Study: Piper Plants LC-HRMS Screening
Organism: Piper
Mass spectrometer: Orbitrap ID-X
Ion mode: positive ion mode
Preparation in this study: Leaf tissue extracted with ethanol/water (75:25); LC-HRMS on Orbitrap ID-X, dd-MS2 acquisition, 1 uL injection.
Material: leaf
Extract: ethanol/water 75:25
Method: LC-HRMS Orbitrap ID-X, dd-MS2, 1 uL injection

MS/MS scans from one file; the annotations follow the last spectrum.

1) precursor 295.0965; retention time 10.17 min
{"moz": [277.086,259.075,249.091,231.081,221.096,203.086,185.060,163.039,159.044,157.065,149.060,148.052,147.044,145.065,139.039,137.060,136.052,135.044,133.065,132.057,131.049,130.041,129.070,128.062,123.044,119.049,117.070,115.054,111.044,107.049,103.054,102.046,95.049,93.033,91.054,65.039], "height": [0.032,0.022,0.042,0.054,0.036,0.061,0.160,0.311,0.067,0.160,0.045,0.169,0.438,0.088,0.058,0.047,0.122,0.850,0.141,0.058,0.563,0.053,0.161,0.020,0.291,0.216,0.035,0.048,0.146,0.133,1.000,0.028,0.031,0.030,0.108,0.028], "ann": ["","","C17H13O2+ (loss of CH2O2)","C17H11O+ (loss of CH2O2 + H2O)","","C16H11+ (loss of C2H4O4)","C12H9O2+","C9H7O3+","C10H7O2+","C11H9O+","C9H9O2+","C9H8O2+•","C9H7O2+","C10H9O+","C7H7O3+","C8H9O2+","C8H8O2+•","C8H7O2+","C9H9O+","","C9H7O+","","C10H9+","","C7H7O2+","C8H7O+","","C9H7+","C6H7O2+","C7H7O+","C8H7+","","","","C7H7+",""]}
2) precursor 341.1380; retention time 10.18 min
{"moz": [249.091,231.081,221.096,187.076,185.060,173.060,169.065,163.039,161.060,159.081,159.044,157.065,149.060,148.052,147.044,145.065,141.070,139.039,137.060,136.052,135.044,133.065,133.029,132.057,131.049,129.070,123.044,119.049,117.070,115.054,111.044,107.049,105.070,103.054,95.049,91.054], "height": [0.025,0.031,0.023,0.046,0.170,0.030,0.030,0.391,0.170,0.026,0.046,0.131,0.382,0.107,0.785,0.129,0.024,0.045,0.024,0.085,0.662,0.161,0.041,0.056,1.000,0.096,0.566,0.252,0.044,0.037,0.085,0.081,0.047,0.843,0.038,0.123], "ann": ["","","","C12H11O2+","C12H9O2+","","","C9H7O3+","C10H9O2+","","C10H7O2+","C11H9O+","C9H9O2+","C9H8O2+•","C9H7O2+","C10H9O+","","C7H7O3+","","","C8H7O2+","C9H9O+","C8H5O2+","","C9H7O+","C10H9+","C7H7O2+","C8H7O+","C9H9+","","C6H7O2+","C7H7O+","C8H9+","C8H7+","","C7H7+"]}
3) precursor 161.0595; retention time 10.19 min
{"moz": [145.065,135.044,117.070,117.033,116.966,115.054,107.049,105.070,103.054,98.941,95.049,93.033,91.054,89.038,80.930,79.054,77.038,68.997,67.018,65.038], "height": [0.026,1.000,0.061,0.173,0.025,0.032,0.414,0.049,0.053,0.028,0.129,0.025,0.029,0.559,0.037,0.231,0.046,0.076,0.096,0.066], "ann": ["","C8H7O2+ (loss of C2H2)","C9H9+ (loss of CO2)","C8H5O+ (loss of C2H4O)","","","C7H7O+ (loss of C3H2O)","C8H9+ (loss of C2O2)","C8H7+ (loss of C2H2O2)","","C6H7O+ (loss of C4H2O)","","","C7H5+ (loss of C3H4O2)","","C6H7+ (loss of C4H2O2)","C6H5+ (loss of C4H4O2)","C3HO2+ (loss of C7H8)","C4H3O+ (loss of C6H6O)","C5H5+ (loss of C5H4O2)"]}
4) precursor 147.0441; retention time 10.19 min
{"moz": [119.050,105.954,91.055,65.039,64.927], "height": [0.194,0.029,1.000,0.164,0.212], "ann": ["C8H7O+ (loss of CO)","","C7H7+ (loss of C2O2)","C5H5+ (loss of C4H2O2)",""]}
5) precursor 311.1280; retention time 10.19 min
{"moz": [282.089,279.102,267.066,265.086,261.092,251.107,251.071,250.063,233.097,209.117,179.070,171.080,164.083,159.080,153.054,151.075,149.060,147.044,145.065,144.057,143.085,141.070,139.039,137.059,133.065,131.085,131.049,129.070,128.062,123.044,119.049,115.054,107.049,103.054,95.049,91.054], "height": [0.035,0.082,0.044,0.036,0.037,0.136,0.066,0.101,0.056,0.030,0.081,0.114,0.037,1.000,0.154,0.095,0.038,0.798,0.111,0.129,0.109,0.186,0.034,0.054,0.073,0.181,0.101,0.046,0.068,0.074,0.822,0.089,0.032,0.060,0.037,0.344], "ann": ["","","","","","","","","","","C10H11O3+","C12H11O+","","C11H11O+","C8H9O3+","C9H11O2+","","C9H7O2+","C10H9O+","C10H8O+•","C11H11+","C11H9+","","C8H9O2+","C9H9O+","C10H11+","C9H7O+","C10H9+","","C7H7O2+","C8H7O+","C9H7+","","C8H7+","","C7H7+"]}
6) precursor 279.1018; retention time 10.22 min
{"moz": [261.091,251.107,251.071,250.063,236.083,235.076,233.097,223.112,223.076,222.068,219.081,219.057,218.073,209.096,208.088,207.080,205.101,205.065,197.096,195.117,195.080,194.073,190.077,181.101,180.093,179.085,169.065,167.086,166.078,165.070,149.024,145.065,131.049,129.069,113.870,91.054], "height": [0.049,1.000,0.449,0.579,0.182,0.094,0.097,0.152,0.196,0.285,0.089,0.383,0.063,0.053,0.097,0.047,0.186,0.050,0.071,0.058,0.163,0.076,0.091,0.063,0.050,0.064,0.077,0.200,0.074,0.118,0.130,0.049,0.048,0.109,0.064,0.071], "ann": ["C18H13O2+ (loss of H2O)","C17H15O2+ (loss of CO)","","C16H10O3+•","C16H12O2+•","C16H11O2+ (loss of C2H4O)","","C16H15O+ (loss of C2O2)","C15H11O2+ (loss of C3H4O)","C15H10O2+•","C16H11O+ (loss of C2H4O2)","","","C15H13O+ (loss of C3H2O2)","","C15H11O+ (loss of C3H4O2)","C16H13+ (loss of C2H2O3)","C15H9O+ (loss of C3H6O2)","C14H13O+ (loss of C4H2O2)","C15H15+ (loss of C3O3)","C14H11O+ (loss of C4H4O2)","","","C14H13+ (loss of C4H2O3)","","C14H11+","C12H9O+","C13H11+","","C13H9+","C8H5O3+","C10H9O+","C9H7O+","C10H9+","","C7H7+"]}
7) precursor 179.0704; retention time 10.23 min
{"moz": [151.075,147.044,128.951,123.044,119.049,108.057,95.049,93.033,91.054,79.054,68.997,67.054,65.038,55.934], "height": [0.020,0.167,0.024,0.037,0.644,0.022,0.075,0.025,1.000,0.029,0.032,0.125,0.117,0.129], "ann": ["","C9H7O2+ (loss of CH4O)","","","C8H7O+ (loss of C2H4O2)","","C6H7O+ (loss of C4H4O2)","","C7H7+ (loss of C3H4O3)","","","C5H7+","C5H5+",""]}
8) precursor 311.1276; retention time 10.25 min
{"moz": [282.089,279.102,267.066,265.086,261.092,251.107,251.071,250.063,233.097,222.068,179.070,171.081,167.070,164.083,159.081,153.055,151.075,149.060,147.044,145.065,144.057,143.086,141.070,137.060,133.065,132.057,131.086,131.049,129.070,128.062,125.060,119.049,115.054,107.049,103.054,91.054], "height": [0.121,0.066,0.156,0.059,0.061,0.325,0.159,0.328,0.074,0.056,0.062,0.278,0.090,0.157,0.992,0.908,0.106,0.098,1.000,0.192,0.164,0.299,0.146,0.064,0.058,0.057,0.248,0.131,0.075,0.179,0.130,0.682,0.093,0.065,0.049,0.325], "ann": ["","","C16H11O4+ (loss of C3H8)","C17H13O3+ (loss of C2H6O)","","C17H15O2+ (loss of C2H4O2)","","C16H10O3+•","C17H13O+ (loss of C2H6O3)","","C10H11O3+","C12H11O+","C9H11O3+","C10H12O2+•","C11H11O+","C8H9O3+","C9H11O2+","C9H9O2+","C9H7O2+","C10H9O+","C10H8O+•","C11H11+","C11H9+","C8H9O2+","C9H9O+","","C10H11+","C9H7O+","C10H9+","C10H8+•","C7H9O2+","C8H7O+","C9H7+","C7H7O+","C8H7+","C7H7+"]}
9) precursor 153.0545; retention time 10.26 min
{"moz": [153.054,138.031,125.059,121.028,111.044,110.036,97.064,95.049,93.033,85.028,83.049,82.041,81.033,79.054,70.941,69.070,69.033,68.997,68.025,67.054,65.038,57.033,55.018,54.046,53.038,53.002], "height": [0.197,0.200,0.431,0.036,0.022,0.467,0.456,0.077,0.228,1.000,0.025,0.460,0.037,0.073,0.053,0.033,0.502,0.075,0.032,0.230,0.548,0.021,0.026,0.077,0.030,0.306], "ann": ["C8H9O3+ precursor","C7H6O3+•","C7H9O2+ (loss of CO)","","C6H7O2+ (loss of C2H2O)","C6H6O2+•","C6H9O+ (loss of C2O2)","C6H7O+ (loss of C2H2O2)","C6H5O+ (loss of C2H4O2)","C4H5O2+ (loss of C4H4O)","C5H7O+ (loss of C3H2O2)","","","C6H7+ (loss of C2H2O3)","","C5H9+ (loss of C3O3)","C4H5O+ (loss of C4H4O2)","","","C5H7+ (loss of C3H2O3)","C5H5+ (loss of C3H4O3)","C3H5O+ (loss of C5H4O2)","C3H3O+ (loss of C5H6O2)","","",""]}
10) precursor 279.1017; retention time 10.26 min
{"moz": [279.098,261.093,251.107,251.071,250.063,236.084,235.076,233.096,223.112,223.076,222.068,221.061,219.081,219.057,209.096,208.088,207.082,205.101,195.117,195.081,194.073,190.078,181.101,181.065,180.093,179.086,167.085,166.078,165.070,163.038,153.070,149.023,131.049,129.070,119.049,67.054], "height": [0.144,0.051,1.000,0.361,0.589,0.165,0.091,0.071,0.152,0.178,0.242,0.056,0.140,0.350,0.082,0.118,0.053,0.164,0.054,0.165,0.075,0.094,0.062,0.077,0.082,0.057,0.136,0.065,0.088,0.059,0.075,0.100,0.082,0.082,0.060,0.062], "ann": ["C18H15O3+ precursor","","C17H15O2+ (loss of CO)","","","","C16H11O2+ (loss of C2H4O)","C17H13O+ (loss of CH2O2)","C16H15O+ (loss of C2O2)","C15H11O2+ (loss of C3H4O)","C15H10O2+•","","","","C15H13O+ (loss of C3H2O2)","C15H12O+•","","C16H13+ (loss of C2H2O3)","C15H15+ (loss of C3O3)","C14H11O+ (loss of C4H4O2)","","","C14H13+ (loss of C4H2O3)","C13H9O+ (loss of C5H6O2)","","C14H11+","C13H11+","","C13H9+","C9H7O3+","C12H9+","C8H5O3+","C9H7O+","C10H9+","C8H7O+","C5H7+"]}
11) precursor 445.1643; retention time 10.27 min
{"moz": [375.086,319.116,296.104,295.096,281.081,278.094,277.086,267.102,263.071,258.052,256.073,255.065,254.057,253.085,249.091,245.045,242.057,237.054,226.063,221.096,209.060,187.075,175.075,163.075,161.059,149.059,147.080,147.044,145.065,137.059,131.049,123.044,119.049,117.069,103.054,91.054], "height": [0.047,0.034,0.178,0.064,0.055,0.061,0.052,0.072,0.043,0.080,0.121,1.000,0.079,0.041,0.061,0.092,0.080,0.086,0.064,0.032,0.048,0.049,0.041,0.190,0.117,0.326,0.159,0.037,0.174,0.058,0.439,0.250,0.034,0.059,0.129,0.039], "ann": ["C22H15O6+ (loss of C5H10)","","C18H16O4+•","C18H15O4+","","","","C17H15O3+","C17H11O3+","","C15H12O4+•","C15H11O4+","","C16H13O3+","C17H13O2+","C13H9O5+","","C15H9O3+","","","C14H9O2+","C12H11O2+","C11H11O2+","C10H11O2+","C10H9O2+","C9H9O2+","C10H11O+","","C10H9O+","C8H9O2+","C9H7O+","C7H7O2+","","C9H9+","C8H7+",""]}
12) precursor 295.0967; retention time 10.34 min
{"moz": [256.073,251.107,233.097,229.050,205.102,187.076,175.076,169.065,163.075,161.060,159.080,149.060,148.052,147.080,147.044,145.065,143.049,141.070,137.060,136.050,135.044,133.065,133.028,131.049,123.044,121.065,120.057,119.085,119.049,117.070,115.054,107.049,105.070,103.054,95.049,91.054], "height": [0.046,0.074,0.068,0.066,0.051,0.225,0.086,0.231,0.048,0.667,0.051,0.303,0.152,0.118,0.212,0.114,0.083,0.137,0.117,0.047,0.131,0.210,0.077,0.444,1.000,0.121,0.176,0.059,0.163,0.106,0.105,0.073,0.127,0.416,0.073,0.318], "ann": ["","C17H15O2+ (loss of CO2)","","C13H9O4+ (loss of C5H6)","C16H13+ (loss of C2H2O4)","C12H11O2+","C11H11O2+","C12H9O+","C10H11O2+","C10H9O2+","C11H11O+","C9H9O2+","C9H8O2+•","C10H11O+","C9H7O2+","C10H9O+","C10H7O+","C11H9+","C8H9O2+","","C8H7O2+","C9H9O+","C8H5O2+","C9H7O+","C7H7O2+","C8H9O+","C8H8O+•","","C8H7O+","C9H9+","C9H7+","C7H7O+","C8H9+","C8H7+","C6H7O+","C7H7+"]}
13) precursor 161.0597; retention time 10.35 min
{"moz": [161.061,146.085,133.066,118.042,115.055,105.070,103.055,96.942,95.050,91.055,79.054,78.931,77.039,55.018], "height": [0.051,0.034,0.228,0.026,0.357,1.000,0.323,0.047,0.165,0.089,0.639,0.108,0.048,0.090], "ann": ["C10H9O2+ precursor","","","","C9H7+ (loss of CH2O2)","C8H9+ (loss of C2O2)","C8H7+ (loss of C2H2O2)","","C6H7O+ (loss of C4H2O)","C7H7+ (loss of C3H2O2)","C6H7+ (loss of C4H2O2)","","C6H5+ (loss of C4H4O2)","C3H3O+"]}
14) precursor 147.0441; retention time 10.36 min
{"moz": [119.049,105.954,91.054,65.038,64.927], "height": [0.182,0.025,1.000,0.136,0.182], "ann": ["C8H7O+ (loss of CO)","","C7H7+ (loss of C2O2)","C5H5+ (loss of C4H2O2)",""]}
15) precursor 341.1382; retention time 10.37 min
{"moz": [249.091,231.081,187.076,185.060,173.060,169.065,165.055,163.039,161.060,159.080,159.044,157.065,149.060,148.052,147.044,145.065,141.070,139.039,137.060,136.052,135.044,133.065,133.028,132.057,131.049,129.070,123.044,119.049,117.070,115.054,111.044,107.049,105.070,103.054,95.049,91.054], "height": [0.025,0.026,0.066,0.282,0.035,0.050,0.035,0.325,0.162,0.025,0.053,0.111,0.402,0.124,0.714,0.112,0.034,0.032,0.045,0.067,0.594,0.146,0.038,0.052,1.000,0.094,0.871,0.215,0.045,0.044,0.057,0.065,0.036,0.802,0.034,0.114], "ann": ["","","C12H11O2+","C12H9O2+","","C12H9O+","","C9H7O3+","C10H9O2+","","C10H7O2+","C11H9O+","C9H9O2+","C9H8O2+•","C9H7O2+","C10H9O+","","","C8H9O2+","","C8H7O2+","C9H9O+","","","C9H7O+","C10H9+","C7H7O2+","C8H7O+","C9H9+","C9H7+","C6H7O2+","C7H7O+","","C8H7+","","C7H7+"]}
16) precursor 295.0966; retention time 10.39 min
{"moz": [249.091,231.080,203.085,185.060,163.039,159.044,157.065,149.060,148.052,147.044,145.065,137.060,136.052,135.044,133.065,132.057,131.049,130.041,129.070,123.044,119.049,117.070,115.054,111.044,107.049,103.054,95.049,91.054], "height": [0.027,0.031,0.027,0.139,0.178,0.042,0.037,0.060,0.110,0.310,0.029,0.035,0.053,0.527,0.079,0.056,0.527,0.035,0.071,1.000,0.137,0.020,0.038,0.036,0.073,0.704,0.039,0.088], "ann": ["","","","C12H9O2+","C9H7O3+","C10H7O2+","","C9H9O2+","C9H8O2+•","C9H7O2+","","","","C8H7O2+","C9H9O+","","C9H7O+","","C10H9+","C7H7O2+","C8H7O+","","","","C7H7O+","C8H7+","","C7H7+"]}
17) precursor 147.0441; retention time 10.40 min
{"moz": [123.964,119.049,105.954,91.054,79.054,65.038,64.927], "height": [0.036,0.182,0.063,1.000,0.034,0.141,0.486], "ann": ["","C8H7O+ (loss of CO)","","C7H7+ (loss of C2O2)","","C5H5+ (loss of C4H2O2)",""]}
18) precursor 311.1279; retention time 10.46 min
{"moz": [243.065,242.094,227.071,213.055,199.075,171.080,161.096,161.060,149.096,149.060,148.052,147.080,147.044,145.065,135.080,134.073,133.065,132.057,131.085,131.049,129.070,123.044,121.065,120.057,119.049,117.070,116.062,115.054,107.049,105.070,103.054,95.049,94.041,93.070,91.054,79.054], "height": [0.222,0.082,0.144,0.105,0.079,0.101,0.139,0.080,0.103,0.086,0.107,0.127,0.319,0.107,0.195,0.159,0.373,0.069,0.133,0.234,0.108,0.091,0.319,0.136,0.614,0.085,0.167,0.195,1.000,0.408,0.655,0.150,0.065,0.147,0.974,0.168], "ann": ["C14H11O4+ (loss of C5H8)","","C14H11O3+ (loss of C5H8O)","C13H9O3+ (loss of C6H10O)","C13H11O2+","C12H11O+","C11H13O+","C10H9O2+","C10H13O+","C9H9O2+","C9H8O2+•","C10H11O+","C9H7O2+","C10H9O+","C9H11O+","C9H10O+•","C9H9O+","","C10H11+","C9H7O+","C10H9+","C7H7O2+","C8H9O+","C8H8O+•","C8H7O+","C9H9+","C9H8+•","C9H7+","C7H7O+","C8H9+","C8H7+","C6H7O+","","C7H9+","C7H7+","C6H7+"]}

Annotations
1 (295.0965): The ion is C18H15O4+.
2 (341.1380): The ion is C20H21O5+.
3 (161.0595): The ion is C10H9O2+.
4 (147.0441): The ion is C9H7O2+.
5 (311.1280): The ion is C19H19O4+.
6 (279.1018): The ion is C18H15O3+.
7 (179.0704): The ion is C10H11O3+.
8 (311.1276): The ion is C19H19O4+.
9 (153.0545): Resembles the [M+H-H2O]+ spectrum of Syringic acid (COc1cc(C(=O)O)cc(OC)c1O, m/z 181.0495); the precursor differs by -CO. That gives C8H9O3+. Treat the relationship as a lead only. Possibly an in-source product of 5.
10 (279.1017): The ion is C18H15O3+.
11 (445.1643): Ion formula probably C27H25O6+.
12 (295.0967): The ion is C18H15O4+.
13 (161.0597): The ion is C10H9O2+.
14 (147.0441): The ion is C9H7O2+.
15 (341.1382): The ion is C20H21O5+.
16 (295.0966): The ion is C18H15O4+.
17 (147.0441): The ion is C9H7O2+.
18 (311.1279): Ion C19H19O4+, likely [M+H]+ of C19H18O4; structure open.
